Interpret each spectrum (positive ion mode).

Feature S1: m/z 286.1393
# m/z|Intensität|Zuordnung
56.9654|61|
70.0658|1000|C4H8N+
112.0761|460|C6H10NO+
124.0395|143|C6H6NO2+
140.0707|267|C7H10NO2+
195.0178|23|
245.0997|35|
Identity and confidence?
Likely formula C12H19N3O5 ([M+H]+, ion C12H20N3O5+). Likely class: Carboxylic acids and derivatives. Retention 5.8 min.
Possible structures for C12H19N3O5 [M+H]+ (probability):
0.15 CC(=O)N1CCCC1C(=O)NC(CCC(N)=O)C(=O)O (in silico)
0.85 none of these

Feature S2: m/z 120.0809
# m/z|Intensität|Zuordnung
53.0393|18|
56.9655|20|
77.0392|34|C6H5+
91.0547|91|C7H7+
93.0704|105|C7H9+
95.0497|87|
97.0081|21|
103.0547|758|C8H7+
118.0653|19|
120.0811|1000|C8H10N+ (precursor)
Best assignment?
Composition C8H10N+; not identified further. Retention 5.9 min.

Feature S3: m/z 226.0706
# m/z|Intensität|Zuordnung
79.0548|83|C6H7+
91.0547|132|C7H7+
106.0655|157|C7H8N+
121.0287|115|C7H5O2+
134.0602|305|C8H8NO+
162.0550|688|C9H8NO2+
163.0390|166|C9H7O3+
167.0339|601|C8H7O4+
180.0656|1000|C9H10NO3+
209.0444|614|C10H9O5+
Which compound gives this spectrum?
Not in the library, but it fragments like dopa (NC(Cc1ccc(O)c(O)c1)C(=O)O) offset by +27.9949 = +CO. Ion C10H12NO5+, neutral C10H11NO5. The formula is firmer than the structure. Retention 6.0 min.

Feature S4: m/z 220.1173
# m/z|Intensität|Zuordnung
67.0549|144|C5H7+
70.0294|176|C3H4NO+
72.0450|128|C3H6NO+
90.0555|1000|C3H8NO2+
98.0241|176|C4H4NO2+
116.0345|179|C4H6NO3+ (*C(=O)NCCC(=O)O)
124.0759|204|C7H10NO+
184.0970|261|C9H14NO3+
202.1073|395|C9H16NO4+
220.1180|303|C9H18NO5+ (precursor)
What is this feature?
Putatively pantothenic acid (C9H17NO5, [M+H]+): CC(C)(CO)C(O)C(=O)NCCC(=O)O. Retention 6.4 min.

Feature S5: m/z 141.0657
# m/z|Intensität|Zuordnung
56.0501|24|C3H6N+
58.0294|52|C2H4NO+
69.9930|73|C2NO2+
84.0450|118|C4H6NO+
95.0860|36|
100.0248|73|
109.0401|35|C5H5N2O+
110.0240|395|C5H4NO2+
116.9722|43|
141.0659|1000|C6H9N2O2+ (precursor)
What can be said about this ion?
Likely formula C6H8N2O2 ([M+H]+, ion C6H9N2O2+). Likely class: Diazines. Retention 6.4 min.

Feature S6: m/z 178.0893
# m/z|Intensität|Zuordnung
56.0502|113|C3H6N+
58.0658|81|C3H8N+
67.0549|75|C5H7+
84.0813|1000|C5H10N+
87.0268|83|C4H7S+
91.0547|394|C7H7+
119.0494|188|
132.0842|155|C6H14NS+
134.0601|171|
161.0631|220|C7H13O2S+
Annotation?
Likely formula C7H15NO2S ([M+H]+, ion C7H16NO2S+). Retention 6.4 min.
Possible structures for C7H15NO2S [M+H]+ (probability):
0.20 Dihomomethionine, CSCCCCC(N)C(=O)O
0.80 none of these

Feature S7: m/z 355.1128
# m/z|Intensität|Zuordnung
69.0341|251|C4H5O+
81.0341|237|C5H5O+
99.0445|99|C5H7O2+
130.0290|102|
148.0394|88|C8H6NO2+
157.0397|107|C9H5N2O+
177.0658|109|C9H9N2O2+
203.0452|234|C10H7N2O3+
221.0557|1000|C10H9N2O4+
337.1035|161|C15H17N2O7+
What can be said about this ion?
Likely formula C15H18N2O8 ([M+H]+, ion C15H19N2O8+). Retention 6.5 min.

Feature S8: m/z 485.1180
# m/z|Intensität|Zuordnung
58.9957|338|C2H3S+
71.9909|445|C2H2NS+
76.0222|1000|C2H6NS+
84.0450|368|C4H6NO+
114.0375|704|C5H8NS+
136.0792|369|C5H14NOS+
162.0220|377|C5H8NO3S+
172.0249|341|
179.0486|642|C5H11N2O3S+
199.0714|332|C8H11N2O4+
Which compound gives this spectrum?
Likely formula C16H28N4O7S3 ([M+H]+, ion C16H29N4O7S3+). Likely class: Carboxylic acids and derivatives. Retention 6.6 min.
Possible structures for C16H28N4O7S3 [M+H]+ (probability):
0.49 Sulforaphane-glutathione, C[S+]([O-])CCCCN=C(S)SCC(NC(=O)CCC(N)C(=O)O)C(=O)NCC(=O)O
0.51 none of these

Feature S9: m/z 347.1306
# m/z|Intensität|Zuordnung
85.0290|54|C4H5O2+
167.0679|117|C7H12NaO3+
185.0419|64|C6H10NaO5+
185.0783|447|C7H14NaO4+
203.0526|238|C6H12NaO6+
208.0345|57|
285.1309|140|C12H22NaO6+
291.2712|43|
301.1257|615|C12H22NaO7+
347.1312|1000|C13H24NaO9+ (precursor)
Identity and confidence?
Likely formula C13H24O9 ([M+Na]+, ion C13H24NaO9+). Retention 6.7 min.
Possible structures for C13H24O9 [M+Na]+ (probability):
0.11 O=C(O)C(O)CCCCCOC1OC(CO)C(O)C(O)C1O (in silico)
0.89 none of these

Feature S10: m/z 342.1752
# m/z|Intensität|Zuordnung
57.0342|67|C3H5O+
71.0498|43|C4H7O+
71.0862|46|C5H11+
81.0705|75|C6H9+
85.0290|180|C4H5O2+
97.0290|52|C5H5O2+
99.0809|136|C6H11O+
117.0913|1000|C6H13O2+
127.0757|67|C7H11O2+
218.0856|86|
Annotation?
Likely formula C13H24O9 ([M+NH4]+, ion C13H28NO9+). Likely class: Fatty Acyls. Retention 6.8 min.

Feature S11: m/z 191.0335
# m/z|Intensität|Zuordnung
65.0393|270|
75.0235|146|
79.0548|106|
89.0391|335|C7H5+
91.0547|120|C7H7+
105.9633|89|
163.0390|143|C9H7O3+
173.0346|126|
178.0262|79|C9H6O4+•
191.0340|1000|C10H7O4+ (precursor)
What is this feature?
Likely formula C10H6O4 ([M+H]+, ion C10H7O4+). Retention 7.1 min.

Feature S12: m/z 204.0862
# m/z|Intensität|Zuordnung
55.0549|142|C4H7+
56.9655|226|
72.0815|507|C4H10N+
81.0341|156|C5H5O+
98.0604|157|C5H8NO+
98.9759|150|
137.0233|622|C7H5O3+
140.0706|282|C7H10NO2+
158.0813|1000|C7H12NO3+
189.0072|129|
What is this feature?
Likely formula C8H13NO5 ([M+H]+, ion C8H14NO5+). Retention 7.2 min.
Possible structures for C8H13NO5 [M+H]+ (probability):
0.38 2-[(2-carboxyacetyl)amino]-3-methylbutanoic acid, CC(C)C(NC(=O)CC(=O)O)C(=O)O
0.62 none of these

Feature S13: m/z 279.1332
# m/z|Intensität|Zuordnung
72.0814|75|C4H10N+
89.0391|129|C7H5+
117.0338|116|C8H5O+
145.0284|67|C9H5O2+
149.0233|63|
149.0744|71|
163.0389|69|C9H7O3+
173.0233|97|
191.0340|1000|C10H7O4+
262.1073|95|C14H16NO4+
What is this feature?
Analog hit: Caffeoyl putrescin | NCCCCNC(=O)C=Cc1ccc(O)c(O)c1 | [M+H]+ | delta +27.9949 | +CO. Formula C14H18N2O4, [M+H]+. The formula is firmer than the structure. Retention 7.2 min.

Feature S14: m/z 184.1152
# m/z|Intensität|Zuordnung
55.0549|84|C4H7+
61.0113|877|C2H5S+
67.0549|178|C5H7+
91.0547|189|C7H7+
95.0860|152|C7H11+
101.9503|83|
108.0812|141|C7H10N+
134.0966|1000|C9H12N+
136.1122|344|C9H14N+
184.1156|612|C10H18NS+ (precursor)
Best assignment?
Composition C10H18NS+; not identified further. Retention 7.2 min.

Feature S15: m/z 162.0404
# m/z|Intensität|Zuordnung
55.0549|994|C4H7+
61.0114|139|C2H5S+
62.9906|73|
80.9833|299|CH5S2+
81.0011|168|
82.0657|1000|C5H8N+
87.0269|331|C4H7S+
103.0580|79|C5H11S+
114.0375|150|C5H8NS+
162.0406|387|C6H12NS2+ (precursor)
Annotation?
Likely formula C6H11NS2 ([M+H]+, ion C6H12NS2+). Likely class: Organic disulfides. Retention 7.3 min.
Possible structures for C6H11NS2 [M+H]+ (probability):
0.33 5-(methyldisulfanyl)pentanenitrile, CSSCCCCC#N
0.03 4-(Methylthio)butyl thiocyanate, CSCCCCSC#N
0.64 none of these

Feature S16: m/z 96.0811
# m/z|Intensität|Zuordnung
55.0549|60|C4H7+
68.0501|117|C4H6N+
69.0705|70|C5H9+
79.0549|145|C6H7+
81.0578|122|
96.0813|1000|C6H10N+ (precursor)
What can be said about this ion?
Composition C6H10N+; not identified further. Retention 7.3 min.

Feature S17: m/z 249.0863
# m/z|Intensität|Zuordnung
88.0399|183|C3H6NO2+
106.0655|224|C7H8N+
132.0445|196|C8H6NO+
134.0602|1000|C8H8NO+
146.0600|692|C9H8NO+
158.0601|193|C10H8NO+
162.0550|816|C9H8NO2+
175.0866|335|C10H11N2O+
221.0921|171|C11H13N2O3+
249.0869|625|C12H13N2O4+ (precursor)
What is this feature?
Likely formula C12H12N2O4 ([M+H]+, ion C12H13N2O4+). Retention 7.3 min.

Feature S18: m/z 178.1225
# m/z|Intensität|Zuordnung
55.0549|74|C4H7+
56.9655|97|
58.0658|213|C3H8N+
59.0736|31|
71.9909|183|
88.0221|73|
91.0547|1000|C7H7+
114.0375|193|
119.0494|477|C8H7O+
178.1227|888|C11H16NO+ (precursor)
What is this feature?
Composition C11H16NO+; not identified further. Retention 7.4 min.
Possible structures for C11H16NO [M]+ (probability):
0.09 trimethyl-(2-oxo-1-phenylethyl)azanium, C[N+](C)(C)C(C=O)c1ccccc1
0.09 (4-formylphenyl)methyl-trimethylazanium, C[N+](C)(C)Cc1ccc(C=O)cc1
0.07 trimethyl(phenacyl)azanium, C[N+](C)(C)CC(=O)c1ccccc1
0.75 none of these

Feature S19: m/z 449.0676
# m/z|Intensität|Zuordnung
71.9908|48|C2H2NS+
85.0290|61|C4H5O2+
117.0576|53|
130.0653|1000|C9H8N+ indolylmethyl (quinolinium)
156.0682|40|
162.0372|53|C9H8NS+
173.0294|95|C3H9O8+
174.0372|158|C10H8NS+
207.0586|293|C10H11N2OS+
287.0549|68|
Best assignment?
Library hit: Indolylmethyl glucosinolate; C16H20N2O9S2; [M+H]+; O=S(=O)(O)ON=C(Cc1c[nH]c2ccccc12)SC1OC(CO)C(O)C(O)C1O. Retention 7.5 min.

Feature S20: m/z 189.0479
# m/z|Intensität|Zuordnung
71.9909|137|C2H2NS+
117.0576|148|C8H7N+•
118.0654|322|C8H8N+
129.0574|116|C9H7N+•
130.0653|719|C9H8N+
149.0294|341|C8H7NS+•
155.0604|421|C10H7N2+
156.0682|1000|C10H8N2+•
162.0372|766|C9H8NS+
189.0481|775|C10H9N2S+ (precursor)
Identity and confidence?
Likely formula C10H8N2S ([M+H]+, ion C10H9N2S+). Retention 7.5 min.

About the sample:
Sample origin: Arabidopsis thaliana
Mass spectrometer: Q Exactive
Preparation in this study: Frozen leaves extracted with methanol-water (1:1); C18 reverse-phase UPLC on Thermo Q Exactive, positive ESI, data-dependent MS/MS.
Extract: methanol-water (1:1)
Method: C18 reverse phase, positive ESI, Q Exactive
Treatment: wounding
Material: leaves
Setting: far-red enriched light
Time: 3 h after wounding
Genotype: wild type (Col)
Title: Athaliana WT mutant 0-6h positive mode
Repository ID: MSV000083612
